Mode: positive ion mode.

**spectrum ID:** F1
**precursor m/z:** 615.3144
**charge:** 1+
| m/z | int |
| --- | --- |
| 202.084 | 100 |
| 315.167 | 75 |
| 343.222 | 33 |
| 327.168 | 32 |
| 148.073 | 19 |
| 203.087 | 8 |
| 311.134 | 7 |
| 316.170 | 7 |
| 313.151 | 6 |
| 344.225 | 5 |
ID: Main product ions: 311.134 C13H19N4O5+, 202.084 C10H13NNaO2+, 148.073 C7H11NNaO+. C33H44N4NaO6+; most likely C33H44N4O6 as [M+Na]+. No structure assigned. tR 6.5 min.
Candidates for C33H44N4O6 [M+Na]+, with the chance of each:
- 14% C=CC1=C(C)C(Cc2[nH]c(CC3=C(CCC(=O)O)C(C)C(=CC4NC(=O)C(C)C4CC)N3)c(CCC(=O)O)c2C)NC1=O
- 86% not listed

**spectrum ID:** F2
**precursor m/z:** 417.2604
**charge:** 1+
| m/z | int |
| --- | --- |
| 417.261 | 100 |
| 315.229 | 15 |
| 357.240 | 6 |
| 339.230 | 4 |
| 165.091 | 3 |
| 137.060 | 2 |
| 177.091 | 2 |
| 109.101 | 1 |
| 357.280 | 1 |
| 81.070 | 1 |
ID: Peaks explained: 357.240 C21H34NaO3+, 315.229 C19H32NaO2+. C23H38NaO5+; most likely C23H38O5 as [M+Na]+. No structure assigned. tR 6.5 min.

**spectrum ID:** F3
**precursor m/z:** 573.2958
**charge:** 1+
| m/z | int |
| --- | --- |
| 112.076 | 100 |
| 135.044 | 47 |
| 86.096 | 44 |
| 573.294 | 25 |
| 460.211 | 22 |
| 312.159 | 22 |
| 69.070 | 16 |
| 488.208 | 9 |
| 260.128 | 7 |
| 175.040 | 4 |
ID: Fragments: 135.044 C8H7O2+, 112.076 C6H10NO+. C34H41N2O6+; most likely C34H40N2O6 as [M+H]+. No structure assigned. tR 6.6 min.
Candidates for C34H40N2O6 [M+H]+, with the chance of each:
- 30% O=C(C1C=CC(c2ccc3c(c2)OCO3)C(C(=O)N2CCCCC2)C1CCc1ccc2c(c1)OCO2)N1CCCCC1
- 11% O=C(C=CC1C(CCc2ccc3c(c2)OCO3)C(C(=O)N2CCCCC2)C1c1ccc2c(c1)OCO2)N1CCCCC1
- 59% not listed

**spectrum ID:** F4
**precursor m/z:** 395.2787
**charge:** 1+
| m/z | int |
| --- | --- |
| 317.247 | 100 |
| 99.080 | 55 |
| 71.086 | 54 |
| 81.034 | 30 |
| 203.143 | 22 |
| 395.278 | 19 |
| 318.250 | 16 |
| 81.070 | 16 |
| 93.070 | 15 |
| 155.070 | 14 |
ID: C23H39O5+; most likely C23H38O5 as [M+H]+. No structure assigned. This ion alone may not settle the call. tR 6.6 min.

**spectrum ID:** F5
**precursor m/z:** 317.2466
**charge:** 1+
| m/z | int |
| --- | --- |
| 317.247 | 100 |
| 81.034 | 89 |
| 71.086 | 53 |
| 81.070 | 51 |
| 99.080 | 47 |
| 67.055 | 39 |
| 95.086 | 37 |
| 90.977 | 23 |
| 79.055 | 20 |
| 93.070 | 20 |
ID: Ion formula C21H33O2+; adduct and structure open. tR 6.6 min.
Candidates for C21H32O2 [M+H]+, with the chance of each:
- 11% CCCCCC(=O)C=CC=CCCCCCCCc1ccco1 (in silico)
- 89% not listed

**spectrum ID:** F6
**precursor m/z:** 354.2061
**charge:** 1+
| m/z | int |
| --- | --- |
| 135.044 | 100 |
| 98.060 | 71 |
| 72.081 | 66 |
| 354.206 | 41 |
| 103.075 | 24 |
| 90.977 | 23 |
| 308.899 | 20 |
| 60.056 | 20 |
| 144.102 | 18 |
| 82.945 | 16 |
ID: Fragment formulas: 135.044 C8H7O2+, 98.060 C5H8NO+, 72.081 C4H10N+. Ion formula C22H28NO3+; adduct and structure open. tR 6.6 min.

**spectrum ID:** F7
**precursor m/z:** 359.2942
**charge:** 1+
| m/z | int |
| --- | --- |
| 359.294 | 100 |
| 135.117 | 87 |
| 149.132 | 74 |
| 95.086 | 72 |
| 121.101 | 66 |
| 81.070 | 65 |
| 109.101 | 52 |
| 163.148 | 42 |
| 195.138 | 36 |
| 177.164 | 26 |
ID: Main product ions: 149.132 C11H17+, 135.117 C10H15+, 121.101 C9H13+, 95.086 C7H11+. Ion formula C24H39O2+; adduct and structure open. tR 6.7 min.

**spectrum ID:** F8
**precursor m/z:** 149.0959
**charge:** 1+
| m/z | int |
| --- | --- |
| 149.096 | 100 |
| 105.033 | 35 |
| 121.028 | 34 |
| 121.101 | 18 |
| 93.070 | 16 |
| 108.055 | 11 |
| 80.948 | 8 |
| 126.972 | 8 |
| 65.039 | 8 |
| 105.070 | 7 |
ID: Fragment formulas: 121.101 C9H13+, 105.033 C7H5O+, 93.070 C7H9+, 65.039 C5H5+. Ion formula C10H13O+; adduct and structure open. Possibly formed in the source. tR 6.7 min.

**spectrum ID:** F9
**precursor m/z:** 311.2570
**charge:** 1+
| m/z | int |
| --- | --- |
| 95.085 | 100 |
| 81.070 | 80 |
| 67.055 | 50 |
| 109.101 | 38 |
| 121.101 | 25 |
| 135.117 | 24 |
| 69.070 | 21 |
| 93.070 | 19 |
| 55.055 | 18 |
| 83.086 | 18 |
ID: Main product ions: 135.117 C10H15+, 121.101 C9H13+, 109.101 C8H13+, 95.085 C7H11+, 81.070 C6H9+, 67.055 C5H7+. Ion formula C19H35O3+; adduct and structure open. tR 6.7 min.

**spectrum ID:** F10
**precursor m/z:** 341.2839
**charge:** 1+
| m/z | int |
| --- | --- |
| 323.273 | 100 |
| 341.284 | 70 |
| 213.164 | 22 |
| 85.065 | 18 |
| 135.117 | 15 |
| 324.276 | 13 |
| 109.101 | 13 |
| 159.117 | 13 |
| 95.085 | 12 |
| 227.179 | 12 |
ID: Fragment formulas: 323.273 C24H35+, 213.164 C16H21+, 159.117 C12H15+, 135.117 C10H15+, 109.101 C8H13+, 85.065 C5H9O+. Ion formula C24H37O+; adduct and structure open. tR 6.7 min.

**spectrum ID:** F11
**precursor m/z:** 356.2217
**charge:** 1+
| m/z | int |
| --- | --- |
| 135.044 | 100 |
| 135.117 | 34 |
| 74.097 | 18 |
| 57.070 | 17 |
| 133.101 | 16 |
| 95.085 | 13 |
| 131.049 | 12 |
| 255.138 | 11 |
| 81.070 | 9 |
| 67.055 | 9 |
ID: Assigned ions: 135.117 C10H15+, 135.044 C8H7O2+. Ion formula C22H30NO3+; adduct and structure open. tR 6.7 min.

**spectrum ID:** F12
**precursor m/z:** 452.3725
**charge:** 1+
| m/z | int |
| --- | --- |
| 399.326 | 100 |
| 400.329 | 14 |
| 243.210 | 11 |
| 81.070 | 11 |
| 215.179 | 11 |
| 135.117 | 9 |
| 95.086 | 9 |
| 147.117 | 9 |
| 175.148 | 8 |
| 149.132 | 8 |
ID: Assigned ions: 399.326 C27H43O2+, 243.210 C18H27+, 215.179 C16H23+, 81.070 C6H9+. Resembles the [M+NH4]+ spectrum of ChenoDeoxyCholic acid (CC(CCC(=O)O)C1CCC2C3C(O)CC4CC(O)CCC4(C)C3CCC12C, m/z 410.3265); the precursor differs by +C3H6. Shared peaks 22, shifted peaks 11. So [M+NH4]+ of C27H46O4. The formula is firmer than the structure. tR 6.7 min.

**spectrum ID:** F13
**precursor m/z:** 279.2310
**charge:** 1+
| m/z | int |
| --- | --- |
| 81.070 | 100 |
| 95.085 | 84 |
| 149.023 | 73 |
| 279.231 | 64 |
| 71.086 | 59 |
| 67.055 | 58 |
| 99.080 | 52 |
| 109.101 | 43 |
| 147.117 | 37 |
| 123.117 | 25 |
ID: Ion formula C18H31O2+; adduct and structure open. tR 6.7 min.

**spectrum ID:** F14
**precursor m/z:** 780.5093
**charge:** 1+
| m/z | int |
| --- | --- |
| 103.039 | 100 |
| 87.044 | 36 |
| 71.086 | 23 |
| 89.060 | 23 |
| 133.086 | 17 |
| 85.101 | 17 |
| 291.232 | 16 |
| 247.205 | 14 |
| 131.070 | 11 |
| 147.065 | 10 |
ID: C39H74NO14+; most likely C39H70O14 as [M+NH4]+. No structure assigned. tR 6.7 min.
Candidates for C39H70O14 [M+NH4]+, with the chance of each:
- 43% CCCCCCCCCc1ccc(OCCOCCOCCOCCOCCOCCOCCOCCOCCOCCOCCOCC(=O)O)cc1
- 6% CCC(C)CCC(CC)c1ccc(OCCOCCOCCOCCOCCOCCOCCOCCOCCOCCOCCOCC(=O)O)cc1
- 51% not listed

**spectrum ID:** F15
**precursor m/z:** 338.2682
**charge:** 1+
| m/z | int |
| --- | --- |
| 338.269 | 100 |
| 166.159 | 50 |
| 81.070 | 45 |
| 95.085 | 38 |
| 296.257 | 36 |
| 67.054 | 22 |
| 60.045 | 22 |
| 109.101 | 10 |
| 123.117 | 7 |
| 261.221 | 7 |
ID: Fragment formulas: 296.257 C18H34NO2+, 166.159 C11H20N+, 95.085 C7H11+, 81.070 C6H9+. Ion formula C20H36NO3+; adduct and structure open. tR 6.8 min.

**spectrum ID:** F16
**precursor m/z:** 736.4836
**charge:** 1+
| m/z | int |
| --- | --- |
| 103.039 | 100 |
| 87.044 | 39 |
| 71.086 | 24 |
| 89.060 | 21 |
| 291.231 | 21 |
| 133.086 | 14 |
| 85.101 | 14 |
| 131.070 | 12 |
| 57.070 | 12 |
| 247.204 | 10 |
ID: C37H70NO13+; most likely C37H66O13 as [M+NH4]+. No structure assigned. Likely class: Phenol ethers. tR 6.8 min.
Candidates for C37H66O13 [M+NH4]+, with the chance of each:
- 45% CCCCCCCCCc1ccc(OCCOCCOCCOCCOCCOCCOCCOCCOCCOCCOCC(=O)O)cc1
- 7% CCC(C)CCC(CC)c1ccc(OCCOCCOCCOCCOCCOCCOCCOCCOCCOCCOCC(=O)O)cc1
- 48% not listed

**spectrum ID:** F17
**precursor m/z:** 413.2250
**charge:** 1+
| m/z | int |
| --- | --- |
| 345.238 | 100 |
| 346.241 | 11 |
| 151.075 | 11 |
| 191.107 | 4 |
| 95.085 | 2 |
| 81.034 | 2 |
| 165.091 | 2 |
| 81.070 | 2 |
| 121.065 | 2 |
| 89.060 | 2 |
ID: No confident match or formula. tR 6.9 min.

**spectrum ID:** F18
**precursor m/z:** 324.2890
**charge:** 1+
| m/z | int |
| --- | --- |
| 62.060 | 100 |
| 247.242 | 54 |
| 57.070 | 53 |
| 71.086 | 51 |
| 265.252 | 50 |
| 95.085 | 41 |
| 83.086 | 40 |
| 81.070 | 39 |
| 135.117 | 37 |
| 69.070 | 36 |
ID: Fragment formulas: 265.252 C18H33O+, 247.242 C18H31+, 95.085 C7H11+, 71.086 C5H11+, 62.060 C2H8NO+, 57.070 C4H9+. N-acylethanolamine; NAE 18:2; C20H37NO2; [M+H]+. tR 6.9 min.

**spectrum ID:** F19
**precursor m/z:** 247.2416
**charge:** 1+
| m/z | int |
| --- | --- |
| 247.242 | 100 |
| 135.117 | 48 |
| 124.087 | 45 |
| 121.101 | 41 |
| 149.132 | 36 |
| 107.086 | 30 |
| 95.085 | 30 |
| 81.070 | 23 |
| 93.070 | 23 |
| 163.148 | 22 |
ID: Fragment formulas: 149.132 C11H17+, 135.117 C10H15+, 121.101 C9H13+, 107.086 C8H11+. Ion formula C18H31+; adduct and structure open. tR 6.9 min.

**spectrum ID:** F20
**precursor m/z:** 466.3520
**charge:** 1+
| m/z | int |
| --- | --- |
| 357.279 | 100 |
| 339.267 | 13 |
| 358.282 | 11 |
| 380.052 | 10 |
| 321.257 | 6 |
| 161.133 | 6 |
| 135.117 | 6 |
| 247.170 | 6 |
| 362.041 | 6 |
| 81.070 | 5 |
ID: Main product ions: 357.279 C24H37O2+, 339.267 C24H35O+, 321.257 C24H33+, 161.133 C12H17+. C27H48NO5+; most likely C27H44O5 as [M+NH4]+. No structure assigned. tR 6.9 min.

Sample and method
Organism: Homo sapiens
Acquired on: Q Exactive
Run details: material: stool; method: C18 RP UHPLC positive, Q Exactive; treatment: stored dry (no buffer)
Dataset: Neurogerm Core buffer-stored samples.
